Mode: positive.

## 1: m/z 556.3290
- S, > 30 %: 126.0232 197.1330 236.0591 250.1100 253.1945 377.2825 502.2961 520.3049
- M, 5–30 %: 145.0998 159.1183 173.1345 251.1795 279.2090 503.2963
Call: The ion is C29H50NO7S+. Elutes at 249 s.
Peak assignments: 126.0232 C2H8NO3S+; 145.0998 C11H13+; 173.1345 C10H21S+; 197.1330 C15H17+; 236.0591 C8H14NO5S+; 250.1100 C10H20NO4S+; 251.1795 C19H23+; 253.1945 C19H25+; 279.2090 C21H27+; 377.2825 C27H37O+ (loss of C2H13NO6S); 502.2961 C29H44NO4S+ (loss of 3 H2O); 520.3049 C29H46NO5S+ (loss of 2 H2O)

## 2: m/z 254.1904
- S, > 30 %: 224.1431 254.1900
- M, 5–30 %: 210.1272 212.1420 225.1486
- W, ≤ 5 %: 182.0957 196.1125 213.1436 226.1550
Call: The ion is C18H24N+. Elutes at 208 s.
Peak assignments: 196.1125 C14H14N+ (loss of C4H10); 210.1272 C15H16N+ (loss of C3H8); 212.1420 C15H18N+ (loss of C3H6); 224.1431 C16H18N+ (loss of C2H6); 254.1900 C18H24N+ precursor

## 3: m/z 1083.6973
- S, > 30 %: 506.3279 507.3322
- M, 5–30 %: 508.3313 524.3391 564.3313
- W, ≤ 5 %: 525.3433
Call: The ion is C58H103N2O12S2+. Elutes at 323 s.
Structure candidates for C29H51NO6S [2M+H]+, most likely first: 3alpha,7alpha-dihydroxy-5beta-cholestan-26-oyl taurine, CC(CCCC(C)C1CCC2C3C(O)CC4CC(O)CCC4(C)C3CCC12C)C(=O)NCCS(=O)(=O)O 0.30; something else 0.70

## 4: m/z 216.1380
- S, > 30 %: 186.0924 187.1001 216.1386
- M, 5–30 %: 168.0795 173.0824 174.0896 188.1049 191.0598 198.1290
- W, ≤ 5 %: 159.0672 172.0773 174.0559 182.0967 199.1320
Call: Likely formula C14H17NO ([M+H]+, ion C14H18NO+). Elutes at 196 s.
Peak assignments: 168.0795 C12H10N+ (loss of C2H8O); 174.0896 C11H12NO+ (loss of C3H6); 182.0967 C13H12N+ (loss of CH6O); 186.0924 C12H12NO+ (loss of C2H6); 198.1290 C14H16N+ (loss of H2O); 216.1386 C14H18NO+ precursor

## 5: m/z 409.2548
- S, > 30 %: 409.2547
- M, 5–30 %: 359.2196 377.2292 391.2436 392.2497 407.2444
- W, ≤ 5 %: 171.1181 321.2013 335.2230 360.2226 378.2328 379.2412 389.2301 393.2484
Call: Likely formula C21H38O6 ([M+Na]+, ion C21H38NaO6+). Elutes at 265 s.
Structure candidates for C21H38O6 [M+Na]+, most likely first: COC(=O)C(C)C1CCC(C)(O)C(O)CCC(C)=CCCC(C)(O)C(O)C1 0.06; 3-methoxy Prostaglandin F1-alpha, CCCCCC(O)C=CC1C(O)CC(O)C1CCCCC(CC(=O)O)OC 0.05; something else 0.89
Peak assignments: 321.2013 C17H30NaO4+ (loss of C4H8O2); 377.2292 C20H34NaO5+ (loss of CH4O); 379.2412 C20H36NaO5+ (loss of CH2O); 391.2436 C21H36NaO5+ (loss of H2O); 409.2547 C21H38NaO6+ precursor

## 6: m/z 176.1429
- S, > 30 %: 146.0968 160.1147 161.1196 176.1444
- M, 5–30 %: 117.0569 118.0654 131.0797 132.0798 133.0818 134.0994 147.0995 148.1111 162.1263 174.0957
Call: The ion is C12H18N+. Elutes at 178 s.
Peak assignments: 118.0654 C8H8N+ (loss of C4H10); 132.0798 C9H10N+ (loss of C3H8); 146.0968 C10H12N+ (loss of C2H6); 148.1111 C10H14N+ (loss of C2H4); 162.1263 C11H16N+ (loss of CH2); 176.1444 C12H18N+ precursor

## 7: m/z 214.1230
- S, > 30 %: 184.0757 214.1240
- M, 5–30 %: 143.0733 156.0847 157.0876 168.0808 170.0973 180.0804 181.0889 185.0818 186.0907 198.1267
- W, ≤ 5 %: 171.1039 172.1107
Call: Formula only (level 4): ion C14H16NO+; adduct uncertain. Elutes at 216 s.
Peak assignments: 168.0808 C12H10N+ (loss of C2H6O); 170.0973 C12H12N+ (loss of C2H4O); 172.1107 C12H14N+ (loss of C2H2O); 180.0804 C13H10N+ (loss of CH6O); 184.0757 C12H10NO+ (loss of C2H6); 186.0907 C12H12NO+ (loss of C2H4); 214.1240 C14H16NO+ precursor

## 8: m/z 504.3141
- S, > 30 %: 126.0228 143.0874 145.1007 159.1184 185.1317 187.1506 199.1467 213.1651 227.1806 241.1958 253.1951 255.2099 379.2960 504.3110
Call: Precursor ion composition C29H46NO4S+; no structure assigned. Elutes at 289 s.
Peak assignments: 126.0228 C2H8NO3S+; 143.0874 C8H15S+; 145.1007 C11H13+; 159.1184 C9H19S+; 185.1317 C14H17+; 187.1506 C11H23S+; 199.1467 C15H19+; 253.1951 C19H25+; 255.2099 C19H27+; 379.2960 C27H39O+ (loss of C2H7NO3S); 504.3110 C29H46NO4S+ precursor

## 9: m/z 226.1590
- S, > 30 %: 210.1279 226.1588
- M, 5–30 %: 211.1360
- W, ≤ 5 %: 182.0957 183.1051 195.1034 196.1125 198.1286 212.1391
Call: The ion is C16H20N+. Elutes at 197 s.
Peak assignments: 196.1125 C14H14N+ (loss of C2H6); 198.1286 C14H16N+ (loss of C2H4); 210.1279 C15H16N+ (loss of CH4); 226.1588 C16H20N+ precursor

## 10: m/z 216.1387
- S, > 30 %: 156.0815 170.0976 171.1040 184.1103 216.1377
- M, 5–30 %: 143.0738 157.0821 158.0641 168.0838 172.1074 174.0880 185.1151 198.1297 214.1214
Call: Best ion formula, uncertain: C14H18NO+. Elutes at 267 s.
Structure candidates for C14H17NO [M+H]+, most likely first: 2-(1,2,3,4-tetrahydrocarbazol-9-yl)ethanol, OCCn1c2c(c3ccccc31)CCCC2 0.10; something else 0.90
Peak assignments: 156.0815 C11H10N+ (loss of C3H8O); 170.0976 C12H12N+ (loss of C2H6O); 184.1103 C13H14N+ (loss of CH4O); 216.1377 C14H18NO+ precursor

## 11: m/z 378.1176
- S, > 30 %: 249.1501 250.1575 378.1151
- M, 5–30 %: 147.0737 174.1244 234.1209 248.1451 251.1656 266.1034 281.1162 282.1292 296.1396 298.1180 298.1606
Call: Unknown. Elutes at 222 s.

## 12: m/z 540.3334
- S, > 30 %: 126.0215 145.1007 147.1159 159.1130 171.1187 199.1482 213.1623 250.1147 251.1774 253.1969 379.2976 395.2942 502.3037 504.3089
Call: The ion is C29H50NO6S+. Elutes at 272 s.
Structure candidates for C29H51NO7S [M+H-H2O]+, most likely first: CC(CCCC(C)C1CCC2C3C(O)CC4CC(O)CCC4(C)C3CC(O)C12C)C(=O)NCCS(=O)(=O)O 0.26; something else 0.74
Peak assignments: 126.0215 C2H8NO3S+; 145.1007 C11H13+; 147.1159 C11H15+; 171.1187 C10H19S+; 199.1482 C15H19+; 213.1623 C16H21+; 251.1774 C19H23+; 379.2976 C27H39O+ (loss of C2H11NO5S); 504.3089 C29H46NO4S+ (loss of 2 H2O)

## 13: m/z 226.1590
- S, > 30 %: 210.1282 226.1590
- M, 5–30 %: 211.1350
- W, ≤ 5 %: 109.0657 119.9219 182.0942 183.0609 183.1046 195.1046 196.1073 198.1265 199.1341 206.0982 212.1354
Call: The ion is C16H20N+. Elutes at 193 s.
Peak assignments: 198.1265 C14H16N+ (loss of C2H4); 210.1282 C15H16N+ (loss of CH4); 226.1590 C16H20N+ precursor

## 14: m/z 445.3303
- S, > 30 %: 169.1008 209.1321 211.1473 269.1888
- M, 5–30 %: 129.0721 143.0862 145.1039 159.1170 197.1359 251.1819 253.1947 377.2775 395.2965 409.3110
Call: The ion is C28H45O4+. Elutes at 353 s.
Peak assignments: 143.0862 C11H11+; 159.1170 C12H15+; 169.1008 C13H13+; 209.1321 C16H17+; 211.1473 C16H19+; 253.1947 C19H25+ (loss of C9H20O4); 269.1888 C19H25O+ (loss of C9H20O3); 395.2965 C27H39O2+ (loss of CH6O2); 409.3110 C28H41O2+ (loss of 2 H2O)

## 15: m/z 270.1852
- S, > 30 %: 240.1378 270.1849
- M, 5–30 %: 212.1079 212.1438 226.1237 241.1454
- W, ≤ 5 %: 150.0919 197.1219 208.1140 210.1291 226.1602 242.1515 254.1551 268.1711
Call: The ion is C18H24NO+. Elutes at 213 s.
Peak assignments: 150.0919 C9H12NO+ (loss of C9H12); 210.1291 C15H16N+ (loss of C3H8O); 212.1079 C14H14NO+ (loss of C4H10); 212.1438 C15H18N+ (loss of C3H6O); 226.1237 C15H16NO+ (loss of C3H8); 226.1602 C16H20N+ (loss of C2H4O); 240.1378 C16H18NO+ (loss of C2H6); 254.1551 C17H20NO+ (loss of CH4); 270.1849 C18H24NO+ precursor

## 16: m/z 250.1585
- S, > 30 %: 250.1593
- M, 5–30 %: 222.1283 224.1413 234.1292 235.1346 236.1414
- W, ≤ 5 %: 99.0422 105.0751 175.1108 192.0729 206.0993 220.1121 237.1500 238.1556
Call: Best ion formula, uncertain: C18H20N+. Elutes at 230 s.
Peak assignments: 220.1121 C16H14N+ (loss of C2H6); 222.1283 C16H16N+ (loss of C2H4); 224.1413 C16H18N+ (loss of C2H2); 234.1292 C17H16N+ (loss of CH4); 236.1414 C17H18N+ (loss of CH2); 250.1593 C18H20N+ precursor

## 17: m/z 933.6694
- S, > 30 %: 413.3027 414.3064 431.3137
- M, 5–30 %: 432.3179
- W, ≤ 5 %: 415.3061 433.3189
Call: The ion is C54H93O12+. Likely class: Steroids and steroid derivatives. Elutes at 313 s.
Structure candidates for C27H46O6 [2M+H]+, most likely first: CC(CCC(O)C(C)C(=O)O)C1CCC2C3C(O)CC4CC(O)CCC4(C)C3CC(O)C12C 0.30; CC(CCCC(C)(O)C(=O)O)C1CCC2C3C(O)CC4CC(O)CCC4(C)C3CC(O)C12C 0.08; CC(CCCC(CO)C(=O)O)C1CCC2C3C(O)CC4CC(O)CCC4(C)C3CC(O)C12C 0.06; CC(CCCC(C)C1C(O)CC2C3C(O)CC4CC(O)CCC4(C)C3CC(O)C21C)C(=O)O 0.04; something else 0.52
Peak assignments: 413.3027 C27H41O3+; 431.3137 C27H43O4+

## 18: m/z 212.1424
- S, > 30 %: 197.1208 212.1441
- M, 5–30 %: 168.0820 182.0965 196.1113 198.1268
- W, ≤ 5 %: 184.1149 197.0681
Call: Likely formula C15H17N ([M+H]+, ion C15H18N+). Elutes at 179 s.
Peak assignments: 168.0820 C12H10N+ (loss of C3H8); 182.0965 C13H12N+ (loss of C2H6); 196.1113 C14H14N+ (loss of CH4); 212.1441 C15H18N+ precursor

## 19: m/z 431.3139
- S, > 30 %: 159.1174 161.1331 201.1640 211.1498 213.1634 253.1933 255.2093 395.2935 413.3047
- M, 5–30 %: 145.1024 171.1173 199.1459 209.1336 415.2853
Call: The ion is C27H43O4+. Elutes at 300 s.
Peak assignments: 145.1024 C11H13+; 159.1174 C12H15+; 161.1331 C12H17+; 171.1173 C13H15+; 199.1459 C15H19+; 201.1640 C15H21+; 209.1336 C16H17+; 211.1498 C16H19+; 213.1634 C16H21+; 253.1933 C19H25+ (loss of C8H18O4); 255.2093 C19H27+ (loss of C8H16O4); 395.2935 C27H39O2+ (loss of 2 H2O); 413.3047 C27H41O3+ (loss of H2O); 415.2853 C26H39O4+ (loss of CH4)

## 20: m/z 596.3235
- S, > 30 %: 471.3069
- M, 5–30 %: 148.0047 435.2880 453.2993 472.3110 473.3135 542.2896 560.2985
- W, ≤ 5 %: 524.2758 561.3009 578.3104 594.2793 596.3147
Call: Likely formula C29H51NO8S ([M+Na]+, ion C29H51NNaO8S+). Elutes at 262 s.
Structure candidates for C29H51NO8S [M+Na]+, most likely first: CC(CCC(O)C(C)C1C(O)CC2C3C(O)CC4CC(O)CCC4(C)C3CCC21C)C(=O)NCCS(=O)(=O)O (in silico) 0.07; CC(CCC(O)C(C)C1CCC2C3C(O)CC4CC(O)CCC4(C)C3CC(O)C12C)C(=O)NCCS(=O)(=O)O (in silico) 0.04; CC(CCCC(C)C1CC(O)C2C3CC(O)C4(O)CC(O)CCC4(C)C3CCC12C)C(=O)NCCS(=O)(=O)O 0.04; something else 0.85
Peak assignments: 578.3104 C29H49NNaO7S+ (loss of H2O); 596.3147 C29H51NNaO8S+ precursor

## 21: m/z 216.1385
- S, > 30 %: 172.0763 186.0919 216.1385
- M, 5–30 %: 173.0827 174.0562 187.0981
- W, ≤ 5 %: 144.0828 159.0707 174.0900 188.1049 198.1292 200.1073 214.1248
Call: Likely formula C14H17NO ([M+H]+, ion C14H18NO+). Elutes at 234 s.
Peak assignments: 172.0763 C11H10NO+ (loss of C3H8); 174.0900 C11H12NO+ (loss of C3H6); 186.0919 C12H12NO+ (loss of C2H6); 188.1049 C12H14NO+ (loss of C2H4); 200.1073 C13H14NO+ (loss of CH4); 216.1385 C14H18NO+ precursor

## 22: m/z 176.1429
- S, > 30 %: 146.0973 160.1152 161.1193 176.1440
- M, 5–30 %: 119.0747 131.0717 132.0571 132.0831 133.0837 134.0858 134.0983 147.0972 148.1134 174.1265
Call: The ion is C12H18N+. Elutes at 181 s.
Peak assignments: 146.0973 C10H12N+ (loss of C2H6); 148.1134 C10H14N+ (loss of C2H4); 176.1440 C12H18N+ precursor

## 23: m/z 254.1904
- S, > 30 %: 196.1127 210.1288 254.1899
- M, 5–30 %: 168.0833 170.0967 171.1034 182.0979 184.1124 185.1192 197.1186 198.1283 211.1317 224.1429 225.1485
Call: Best ion formula, uncertain: C18H24N+. Elutes at 279 s.
Peak assignments: 170.0967 C12H12N+ (loss of C6H12); 182.0979 C13H12N+ (loss of C5H12); 184.1124 C13H14N+ (loss of C5H10); 196.1127 C14H14N+ (loss of C4H10); 198.1283 C14H16N+ (loss of C4H8); 210.1288 C15H16N+ (loss of C3H8); 224.1429 C16H18N+ (loss of C2H6); 254.1899 C18H24N+ precursor

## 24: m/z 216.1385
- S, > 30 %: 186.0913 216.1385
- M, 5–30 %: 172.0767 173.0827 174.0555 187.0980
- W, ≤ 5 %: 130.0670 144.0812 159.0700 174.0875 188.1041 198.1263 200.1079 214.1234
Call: Likely formula C14H17NO ([M+H]+, ion C14H18NO+). Likely class: Quinolines and derivatives. Elutes at 233 s.
Peak assignments: 144.0812 C10H10N+ (loss of C4H8O); 172.0767 C11H10NO+ (loss of C3H8); 186.0913 C12H12NO+ (loss of C2H6); 198.1263 C14H16N+ (loss of H2O); 200.1079 C13H14NO+ (loss of CH4); 216.1385 C14H18NO+ precursor

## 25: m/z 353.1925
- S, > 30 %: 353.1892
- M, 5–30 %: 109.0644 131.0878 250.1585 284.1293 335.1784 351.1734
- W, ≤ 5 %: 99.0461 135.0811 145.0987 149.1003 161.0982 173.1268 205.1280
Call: No annotation. Elutes at 225 s.

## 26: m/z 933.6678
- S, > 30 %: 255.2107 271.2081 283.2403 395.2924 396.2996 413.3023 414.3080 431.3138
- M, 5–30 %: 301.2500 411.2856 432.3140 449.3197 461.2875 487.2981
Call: The ion is C54H93O12+. Elutes at 302 s.
Structure candidates for C27H46O6 [2M+H]+, most likely first: CC(CCC(O)C(C)C1C(O)CC2C3C(O)CC4CC(O)CCC4(C)C3CCC21C)C(=O)O 0.28; CC(CCC(O)C(C)C1CC(O)C2C3C(O)CC4CC(O)CCC4(C)C3CCC12C)C(=O)O 0.08; CC(CCC(O)C(C)C1CCC2C3C(O)CC4CC(O)CCC4(C)C3CC(O)C12C)C(=O)O 0.07; something else 0.57
Peak assignments: 255.2107 C19H27+; 283.2403 C21H31+; 301.2500 C21H33O+; 395.2924 C27H39O2+; 411.2856 C27H39O3+; 413.3023 C27H41O3+; 431.3138 C27H43O4+; 449.3197 C34H41+; 487.2981 C36H39O+

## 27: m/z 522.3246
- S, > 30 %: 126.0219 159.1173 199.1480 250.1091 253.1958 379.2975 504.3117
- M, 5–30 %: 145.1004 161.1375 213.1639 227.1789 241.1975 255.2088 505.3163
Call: Likely formula C29H51NO7S ([M+H-2H2O]+, ion C29H48NO5S+). Elutes at 258 s.
Structure candidates for C29H51NO7S [M+H-2H2O]+, most likely first: CC(CCCC(C)C1CCC2C3C(O)CC4CC(O)CCC4(C)C3CC(O)C12C)C(=O)NCCS(=O)(=O)O 0.45; something else 0.55
Peak assignments: 126.0219 C2H8NO3S+; 145.1004 C11H13+; 159.1173 C12H15+; 199.1480 C15H19+; 213.1639 C16H21+; 227.1789 C17H23+; 241.1975 C15H29S+; 255.2088 C19H27+; 379.2975 C27H39O+ (loss of C2H9NO4S); 504.3117 C29H46NO4S+ (loss of H2O)

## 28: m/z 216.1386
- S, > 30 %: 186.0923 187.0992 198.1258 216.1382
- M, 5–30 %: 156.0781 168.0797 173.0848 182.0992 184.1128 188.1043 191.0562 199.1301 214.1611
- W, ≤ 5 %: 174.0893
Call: Likely formula C14H17NO ([M+H]+, ion C14H18NO+). Likely class: Quinolines and derivatives. Elutes at 194 s.
Peak assignments: 168.0797 C12H10N+ (loss of C2H8O); 184.1128 C13H14N+ (loss of CH4O); 186.0923 C12H12NO+ (loss of C2H6); 198.1258 C14H16N+ (loss of H2O); 216.1382 C14H18NO+ precursor

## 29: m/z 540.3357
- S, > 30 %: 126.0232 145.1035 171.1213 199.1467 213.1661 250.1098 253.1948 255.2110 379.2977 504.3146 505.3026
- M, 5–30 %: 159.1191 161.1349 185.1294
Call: The ion is C29H50NO6S+. Likely class: Steroids and steroid derivatives. Elutes at 259 s.
Structure candidates for C29H51NO7S [M+H-H2O]+, most likely first: CC(CCCC(C)C1CCC2C3C(O)CC4CC(O)CCC4(C)C3CC(O)C12C)C(=O)NCCS(=O)(=O)O 0.26; something else 0.74
Peak assignments: 126.0232 C2H8NO3S+; 145.1035 C8H17S+; 159.1191 C9H19S+; 161.1349 C9H21S+; 171.1213 C10H19S+; 199.1467 C15H19+; 213.1661 C13H25S+; 250.1098 C10H20NO4S+; 253.1948 C19H25+; 255.2110 C19H27+; 379.2977 C27H39O+ (loss of C2H11NO5S); 504.3146 C29H46NO4S+ (loss of 2 H2O)

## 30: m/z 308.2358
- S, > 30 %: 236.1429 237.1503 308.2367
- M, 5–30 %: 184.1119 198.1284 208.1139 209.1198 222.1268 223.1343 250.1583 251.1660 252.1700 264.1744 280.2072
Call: The ion is C22H30N+. Elutes at 362 s.
Peak assignments: 184.1119 C13H14N+ (loss of C9H16); 198.1284 C14H16N+ (loss of C8H14); 222.1268 C16H16N+ (loss of C6H14); 236.1429 C17H18N+ (loss of C5H12); 250.1583 C18H20N+ (loss of C4H10); 264.1744 C19H22N+ (loss of C3H8); 280.2072 C20H26N+ (loss of C2H4); 308.2367 C22H30N+ precursor

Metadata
Source given for the study: animalia
Mass spectrometer: maXis
Preparation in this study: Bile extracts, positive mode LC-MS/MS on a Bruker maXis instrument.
Method: positive mode LC-MS/MS, maXis
Material: bile
Dataset: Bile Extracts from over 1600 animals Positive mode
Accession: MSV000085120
